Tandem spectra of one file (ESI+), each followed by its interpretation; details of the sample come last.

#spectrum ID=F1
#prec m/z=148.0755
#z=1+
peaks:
69.0698   3
79.0541   4 <C6H7+ (C3H3NO lost)>
92.0809   3
97.0078   3
103.0543   3 <C8H7+ (CH3NO lost)>
105.0698   36 <C8H9+ (HNCO lost)>
106.0418   4 <C7H6O+•>
106.9053   3
120.0810   17 <C8H10N+ (CO lost)>
123.0806   11
124.0149   2
130.0284   2
133.0521   6 <C8H7NO+•>
146.0598   6
148.0757   100 <precursor>
END
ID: The ion is C9H10NO+. It comes off at 10.4 min.

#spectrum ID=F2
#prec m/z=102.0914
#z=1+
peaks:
56.0497   6 <C3H6N+ (C2H6O lost)>
56.9651   59
57.0702   6 <C4H9+ (CH3NO lost)>
58.0654   35 <C3H8N+ (C2H4O lost)>
60.0446   19 <C2H6NO+ (C3H6 lost)>
60.9579   8
61.0399   54
72.0709   4
72.0808   15 <C4H10N+ (CH2O lost)>
74.0600   9 <C3H8NO+ (C2H4 lost)>
74.0965   80 <C4H12N+ (CO lost)>
79.0175   12
84.0443   4
85.0285   5
87.0678   60
88.0232   18
97.0076   16
102.0914   100 <precursor>
END
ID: The ion is C5H12NO+. It comes off at 10.3 min.

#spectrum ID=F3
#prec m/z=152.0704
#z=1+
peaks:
110.0600   61 <C6H8NO+ (C2H2O lost)>
117.0340   7 <C8H5O+ (H2O + NH3 lost)>
124.0838   3
152.0705   100 <precursor>
END
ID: C8H10NO2+; most likely C8H9NO2 as [M+H]+. No structure assigned. It comes off at 10.4 min.
Chance of each structure for C8H9NO2 [M+H]+: N-[(E)-2-(furan-3-yl)ethenyl]acetamide, CC(=O)NC=Cc1ccoc1, p=8%; Acetaminophen, CC(=O)Nc1ccc(O)cc1, p=6%; 3-Acetamidophenol, CC(=O)Nc1cccc(O)c1, p=5%; none of these, p=81%

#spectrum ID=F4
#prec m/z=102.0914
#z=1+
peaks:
56.0498   7 <C3H6N+ (C2H6O lost)>
56.9651   82
57.0700   5 <C4H9+ (CH3NO lost)>
58.0653   41 <C3H8N+ (C2H4O lost)>
60.0447   21 <C2H6NO+ (C3H6 lost)>
60.9579   10
61.0399   56
72.0808   13 <C4H10N+ (CH2O lost)>
74.0600   9 <C3H8NO+ (C2H4 lost)>
74.0964   83 <C4H12N+ (CO lost)>
79.0177   17
84.0442   4
85.0283   7
87.0678   59
88.0231   19
97.0075   17
102.0913   100 <precursor>
END
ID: The ion is C5H12NO+. It comes off at 10.7 min.

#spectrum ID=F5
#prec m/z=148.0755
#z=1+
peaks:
92.0789   8
93.0701   4 <C7H9+ (C2HNO lost)>
97.0075   6
103.0543   23 <C8H7+ (CH3NO lost)>
105.0701   18 <C8H9+ (HNCO lost)>
106.9042   5
120.0807   100 <C8H10N+ (CO lost)>
130.0650   6 <C9H8N+ (H2O lost)>
148.0752   24 <precursor>
END
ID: The ion is C9H10NO+. It comes off at 10.3 min.

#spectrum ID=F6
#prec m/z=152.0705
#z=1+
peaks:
107.9600   4
110.0600   53 <C6H8NO+ (C2H2O lost)>
120.0441   3 <C7H6NO+ (CH4O lost)>
124.0754   3 <C7H10NO+ (CO lost)>
134.0599   3 <C8H8NO+ (H2O lost)>
152.0706   100 <precursor>
END
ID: The ion is C8H10NO2+. It comes off at 10.5 min.

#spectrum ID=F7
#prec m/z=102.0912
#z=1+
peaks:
56.0498   6 <C3H6N+ (C2H6O lost)>
56.9650   71
58.0653   36 <C3H8N+ (C2H4O lost)>
60.0446   24 <C2H6NO+ (C3H6 lost)>
60.9578   9
61.0398   43
72.0444   4 <C3H6NO+ (C2H6 lost)>
72.0807   13 <C4H10N+ (CH2O lost)>
74.0600   9 <C3H8NO+ (C2H4 lost)>
74.0964   87 <C4H12N+ (CO lost)>
79.0173   13
84.0442   5
85.0284   7
87.0678   68
88.0231   22
97.0076   12
102.0913   100 <precursor>
END
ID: The ion is C5H12NO+. It comes off at 10.5 min.

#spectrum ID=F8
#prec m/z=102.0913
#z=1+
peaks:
56.0497   5 <C3H6N+ (C2H6O lost)>
56.9651   65
58.0654   33 <C3H8N+ (C2H4O lost)>
60.0446   17 <C2H6NO+ (C3H6 lost)>
60.9579   5
61.0399   47
72.0445   4 <C3H6NO+ (C2H6 lost)>
72.0808   12 <C4H10N+ (CH2O lost)>
74.0600   6 <C3H8NO+ (C2H4 lost)>
74.0964   86 <C4H12N+ (CO lost)>
79.0178   17
85.0283   4
87.0679   48
88.0232   22
97.0077   13
102.0914   100 <precursor>
END
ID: The ion is C5H12NO+. It comes off at 10.4 min.

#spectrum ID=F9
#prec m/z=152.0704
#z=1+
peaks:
65.0388   2 <C5H5+ (C3H5NO2 lost)>
82.0654   3 <C5H8N+ (C3H2O2 lost)>
92.0495   13 <C6H6N+ (C2H4O2 lost)>
106.0656   2 <C7H8N+ (CH2O2 lost)>
108.0444   3 <C6H6NO+ (C2H4O lost)>
110.0600   58 <C6H8NO+ (C2H2O lost)>
120.0442   12 <C7H6NO+ (CH4O lost)>
124.0757   8 <C7H10NO+ (CO lost)>
134.0599   3 <C8H8NO+ (H2O lost)>
146.9964   3
152.0706   100 <precursor>
END
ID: The ion is C8H10NO2+. It comes off at 10.2 min.

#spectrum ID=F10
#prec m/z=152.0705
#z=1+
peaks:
59.0732   4
107.9600   3
110.0601   56 <C6H8NO+ (C2H2O lost)>
124.0758   3 <C7H10NO+ (CO lost)>
129.0205   3
134.0600   3 <C8H8NO+ (H2O lost)>
152.0707   100 <precursor>
END
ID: The ion is C8H10NO2+. It comes off at 10.6 min.

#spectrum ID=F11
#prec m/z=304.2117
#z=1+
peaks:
60.0810   10 <C3H10N+>
85.0284   57 <C4H5O2+>
103.0390   5 <C4H7O3+>
125.0960   6 <C8H13O+ (C7H17NO4 lost)>
145.0498   15 <C6H9O4+ (C9H21NO lost)>
226.8931   3
227.1275   5 <C12H19O4+ (C3H11NO lost)>
245.1385   6 <C12H21O5+ (C3H9N lost)>
304.2116   100 <precursor>
END
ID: [M+H]+ of CAR 8:0;O, C15H29NO5 (rule-based lipid annotation). It comes off at 10.3 min.

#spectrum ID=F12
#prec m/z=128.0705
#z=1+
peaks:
55.0545   9 <C4H7+ (C2H3NO2 lost)>
57.0452   6
70.0649   3 <C4H8N+ (C2H2O2 lost)>
77.0416   6
82.0651   73 <C5H8N+ (CH2O2 lost)>
83.0856   11
95.9549   3
100.0241   6
100.0758   15 <C5H10NO+ (CO lost)>
105.0031   6
105.0730   10
110.0598   8 <C6H8NO+ (H2O lost)>
128.0706   100 <precursor>
END
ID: The ion is C6H10NO2+. It comes off at 10.5 min.

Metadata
Organism or sample type: Homo sapiens
Material: cord serum
Method: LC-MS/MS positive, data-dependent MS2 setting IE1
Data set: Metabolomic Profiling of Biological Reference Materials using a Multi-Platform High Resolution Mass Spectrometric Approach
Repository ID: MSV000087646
